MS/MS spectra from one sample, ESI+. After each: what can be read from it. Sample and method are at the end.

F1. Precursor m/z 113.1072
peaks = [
    (58.0655,100,"C3H8N+ loss of C3H5N"),
    (69.0450,44,"C3H5N2+ loss of C3H8"),
    (72.0810,9,"C4H10N+ loss of C2H3N"),
    (83.0604,5,"C4H7N2+ loss of C2H6"),
    (85.0760,15,"C4H9N2+ loss of C2H4"),
    (113.1072,91,"C6H13N2+ precursor")
]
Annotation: C6H13N2+; most likely C6H12N2 as [M+H]+. No structure assigned. Retention 11.7 min.
Candidates for C6H13N2 [M]+, with the chance of each: 0.15 cyanomethyl-ethyl-dimethylazanium, CC[N+](C)(C)CC#N | 0.85 none of these

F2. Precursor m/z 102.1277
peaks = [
    (57.0703,2,"C4H9+ loss of C2H7N"),
    (58.0655,4,"C3H8N+ loss of C3H8"),
    (60.0812,16,"C3H10N+ loss of C3H6"),
    (72.0811,2,"C4H10N+ loss of C2H6"),
    (74.0603,1),
    (74.0966,12,"C4H12N+ loss of C2H4"),
    (102.1277,100,"C6H16N+ precursor")
]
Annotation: Ion formula C6H16N+; adduct and structure open. Retention 11.8 min.

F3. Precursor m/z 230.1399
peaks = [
    (74.0967,1),
    (82.0651,1,"C5H8N+"),
    (107.0602,1,"C6H7N2+"),
    (124.0868,3,"C6H10N3+"),
    (148.0867,23,"C8H10N3+ loss of C4H6N2"),
    (172.0865,3,"C10H10N3+ loss of C2H6N2"),
    (189.1132,10,"C10H13N4+ loss of C2H3N"),
    (213.1134,1,"C12H13N4+ loss of NH3"),
    (230.1399,100,"C12H16N5+ precursor")
]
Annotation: Ion formula C12H16N5+; adduct and structure open. Retention 11.8 min.

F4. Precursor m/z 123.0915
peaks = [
    (67.0545,1,"C5H7+ loss of C2H4N2"),
    (72.9373,1),
    (82.0651,2,"C5H8N+ loss of C2H3N"),
    (83.0605,1,"C4H7N2+ loss of C3H4"),
    (95.0854,1),
    (113.1033,1),
    (123.0915,100,"C7H11N2+ precursor")
]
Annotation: Ion formula C7H11N2+; adduct and structure open. Retention 11.8 min.

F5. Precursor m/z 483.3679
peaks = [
    (55.0546,3,"C4H7+"),
    (57.0702,6,"C4H9+"),
    (81.0699,4,"C6H9+"),
    (83.0855,3,"C6H11+"),
    (91.8645,3),
    (95.0857,3,"C7H11+"),
    (97.1010,13,"C7H13+"),
    (125.0961,12,"C8H13O+"),
    (189.1121,7,"C9H17O4+"),
    (483.3655,100,"C28H51O6+ precursor")
]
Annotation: Tentative composition C28H51O6+. This ion alone may not settle the call. Retention 8.9 min.

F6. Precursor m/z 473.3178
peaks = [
    (57.0704,8,"C4H9+"),
    (249.0673,25,"C13H14O3P+"),
    (305.1301,45,"C17H22O3P+"),
    (361.1927,100,"C21H30O3P+"),
    (417.2558,24,"C25H38O3P+ loss of C4H8"),
    (473.3141,5,"C29H46O3P+ precursor")
]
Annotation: C29H46O3P+; most likely C29H45O3P as [M+H]+. No structure assigned. Retention 9.1 min.
Candidates for C29H45O3P [M+H]+, with the chance of each: 0.25 CC(C)(C)c1ccc(OP(C)(=O)Oc2ccc(C(C)(C)C)cc2C(C)(C)C)c(C(C)(C)C)c1 | 0.14 bis(2,4-ditert-butylphenyl) methyl phosphite, COP(Oc1ccc(C(C)(C)C)cc1C(C)(C)C)Oc1ccc(C(C)(C)C)cc1C(C)(C)C | 0.11 Cc1cc(C(C)(C)C)c(OP(O)Oc2ccc(C(C)(C)C)cc2C(C)(C)C)c(C(C)(C)C)c1 | 0.50 none of these

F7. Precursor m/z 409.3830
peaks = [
    (95.0855,27,"C7H11+"),
    (109.1010,22,"C8H13+"),
    (123.1169,22,"C9H15+"),
    (135.1166,18,"C10H15+"),
    (149.1324,16,"C11H17+"),
    (163.1480,20,"C12H19+"),
    (191.1792,100,"C14H23+"),
    (217.1953,13,"C16H25+"),
    (231.2108,16,"C17H27+"),
    (409.3853,39,"C30H49+ precursor")
]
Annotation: Ion formula C30H49+; adduct and structure open. Retention 9.2 min.

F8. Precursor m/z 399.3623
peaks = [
    (81.0699,23,"C6H9+"),
    (95.0854,29,"C7H11+"),
    (97.1016,27,"C7H13+"),
    (133.1012,20,"C10H13+"),
    (147.1166,26,"C11H15+"),
    (159.1169,54,"C12H15+"),
    (161.1326,26,"C12H17+"),
    (199.1477,21,"C15H19+"),
    (381.3510,100,"C28H45+ loss of H2O"),
    (399.3622,70,"C28H47O+ precursor")
]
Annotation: Ion formula C28H47O+; adduct and structure open. Retention 8.9 min.
Candidates, with the chance of each: 0.18 ergosta-5,7-dien-3betabeta-ol, CC(C)C(C)CCC(C)C1CCC2C3=CC=C4CC(O)CCC4(C)C3CCC21C as [M+H]+ | 0.08 CC(C)C(C)CCC(C)C1CCC2C3CC(O)C4(O)CC(O)CCC4(C)C3CCC12C as [M+H-2H2O]+ | 0.04 CC(C)C(C)CCC(C)C1CCC2C3C(O)C(O)C4CC(O)CCC4(C)C3CCC12C as [M+H-2H2O]+ (in silico) | 0.03 6-oxocampestanol, CC(C)C(C)CCC(C)C1CCC2C3CC(=O)C4CC(O)CCC4(C)C3CCC12C as [M+H-H2O]+ | 0.67 none of these

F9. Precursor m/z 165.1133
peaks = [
    (59.0608,11,"C2H7N2+"),
    (66.0341,5,"C4H4N+ loss of C4H9N3"),
    (83.0605,70,"C4H7N2+ loss of C4H6N2"),
    (107.0603,73,"C6H7N2+ loss of C2H6N2"),
    (124.0869,60,"C6H10N3+ loss of C2H3N"),
    (148.0868,100,"C8H10N3+ loss of NH3"),
    (165.1135,98,"C8H13N4+ precursor")
]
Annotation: Ion formula C8H13N4+; adduct and structure open. Retention 11.8 min.

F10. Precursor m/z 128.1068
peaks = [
    (55.0547,16,"C4H7+ loss of C3H7NO"),
    (58.0655,26,"C3H8N+ loss of C4H6O"),
    (83.0856,71,"C6H11+ loss of CH3NO"),
    (86.0601,84,"C4H8NO+ loss of C3H6"),
    (128.1068,100,"C7H14NO+ precursor")
]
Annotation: Ion formula C7H14NO+; adduct and structure open. Retention 11.8 min.

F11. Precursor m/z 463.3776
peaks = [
    (57.0704,36,"C4H9+"),
    (69.0702,26,"C5H9+"),
    (71.0857,39,"C5H11+"),
    (83.0858,24,"C6H11+"),
    (85.1013,20,"C6H13+"),
    (127.0753,59,"C7H11O2+"),
    (139.0754,100,"C8H11O2+"),
    (347.3317,27,"C24H43O+"),
    (445.3674,49,"C29H49O3+ loss of H2O"),
    (463.3838,26)
]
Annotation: Ion formula C29H51O4+; adduct and structure open. Retention 9.2 min.

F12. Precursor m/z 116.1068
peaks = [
    (70.0654,6,"C4H8N+ loss of C2H6O"),
    (74.0602,9,"C3H8NO+ loss of C3H6"),
    (74.0966,100,"C4H12N+ loss of C2H2O"),
    (88.0757,4,"C4H10NO+ loss of C2H4"),
    (111.9539,4),
    (116.1068,63,"C6H14NO+ precursor")
]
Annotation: Ion formula C6H14NO+; adduct and structure open. Retention 11.7 min.

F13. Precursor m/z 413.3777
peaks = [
    (69.0701,21,"C5H9+"),
    (81.0701,27,"C6H9+"),
    (95.0855,34,"C7H11+"),
    (147.1167,21,"C11H15+"),
    (159.1168,64,"C12H15+"),
    (161.1322,31,"C12H17+"),
    (173.1326,24,"C13H17+"),
    (213.1636,24,"C16H21+"),
    (395.3669,100,"C29H47+ loss of H2O"),
    (413.3777,61,"C29H49O+ precursor")
]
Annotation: Level 3: related to the [M+H-H2O]+ ion of 7alpha-Hydroxycholesterol, CC(C)CCCC(C)C1CCC2C3C(O)C=C4CC(O)CCC4(C)C3CCC12C, with +C2H4 (+28.0313 Da). 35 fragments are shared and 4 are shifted. That gives C29H49O+. Retention 9.1 min.

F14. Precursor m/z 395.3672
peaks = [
    (69.0702,18,"C5H9+"),
    (81.0700,34,"C6H9+"),
    (95.0856,24,"C7H11+"),
    (109.1013,17,"C8H13+"),
    (133.1011,27,"C10H13+"),
    (145.1012,51,"C11H13+"),
    (147.1167,32,"C11H15+"),
    (159.1169,46,"C12H15+"),
    (173.1323,17,"C13H17+"),
    (395.3671,100,"C29H47+ precursor")
]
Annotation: Ion formula C29H47+; adduct and structure open. Retention 9.1 min.

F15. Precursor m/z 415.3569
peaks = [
    (81.0700,17,"C6H9+"),
    (95.0855,16,"C7H11+"),
    (97.1012,8,"C7H13+"),
    (109.1013,8,"C8H13+"),
    (119.0855,31,"C9H11+"),
    (159.1167,6,"C12H15+"),
    (175.1115,8,"C12H15O+"),
    (379.3365,9,"C28H43+ loss of 2 H2O"),
    (397.3483,12),
    (415.3570,100,"C28H47O2+ precursor")
]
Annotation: C28H47O2+; most likely C28H46O2 as [M+H]+. No structure assigned. Retention 9.1 min.
Candidates for C28H46O2 [M+H]+, with the chance of each: 0.12 7-Ketocampesterol, CC(C)C(C)CCC(C)C1CCC2C3C(=O)C=C4CC(O)CCC4(C)C3CCC12C | 0.10 CC(C)C(C)CCC(C)C1CCC2C3C(C=O)=C4CC(O)CCC4(C)C3CCC12C | 0.04 5a-Campestan-3,6-dion, CC(C)C(C)CCC(C)C1CCC2C3CC(=O)C4CC(=O)CCC4(C)C3CCC12C | 0.04 CCC(CCCC1CCC2C3C(=O)C=C4CC(O)CCC4(C)C3CCC12C)C(C)C | 0.03 CC(CCCC(C)(C)C)C1CCC2C3C(=O)C=C4CC(O)CCC4(C)C3CCC12C | 0.67 none of these

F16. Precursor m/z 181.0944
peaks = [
    (96.0783,10,"C4H11NNa+ loss of C3H3NO2"),
    (108.0053,15,"C3H3NNaO2+ loss of C4H11N"),
    (116.9716,13),
    (117.9754,3),
    (121.0733,3,"C5H10N2Na+ loss of C2H4O2"),
    (139.9874,2),
    (181.0946,100,"C7H14N2NaO2+ precursor")
]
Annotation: C7H14N2NaO2+; most likely C7H14N2O2 as [M+Na]+. No structure assigned. Retention 11.7 min.
Candidates for C7H14N2O2 [M+Na]+, with the chance of each: 0.28 N-(diethylcarbamoyl)acetamide, CCN(CC)C(=O)NC(C)=O | 0.72 none of these

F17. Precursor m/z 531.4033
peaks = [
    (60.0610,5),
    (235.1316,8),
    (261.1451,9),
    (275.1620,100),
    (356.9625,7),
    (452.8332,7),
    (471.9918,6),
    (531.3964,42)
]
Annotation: No confident match or formula. Retention 9.4 min.

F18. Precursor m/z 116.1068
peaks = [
    (74.0601,6,"C3H8NO+ loss of C3H6"),
    (74.0966,100,"C4H12N+ loss of C2H2O"),
    (116.1069,77,"C6H14NO+ precursor")
]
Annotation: Ion formula C6H14NO+; adduct and structure open. Retention 11.2 min.

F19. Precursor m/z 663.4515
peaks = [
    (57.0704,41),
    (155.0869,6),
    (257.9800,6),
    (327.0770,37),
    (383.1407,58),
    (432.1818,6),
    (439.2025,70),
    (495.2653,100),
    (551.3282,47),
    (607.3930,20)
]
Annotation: Not annotated. Retention 10.6 min.

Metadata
Source given for the study: environmental samples
MS platform: Q Exactive
Method: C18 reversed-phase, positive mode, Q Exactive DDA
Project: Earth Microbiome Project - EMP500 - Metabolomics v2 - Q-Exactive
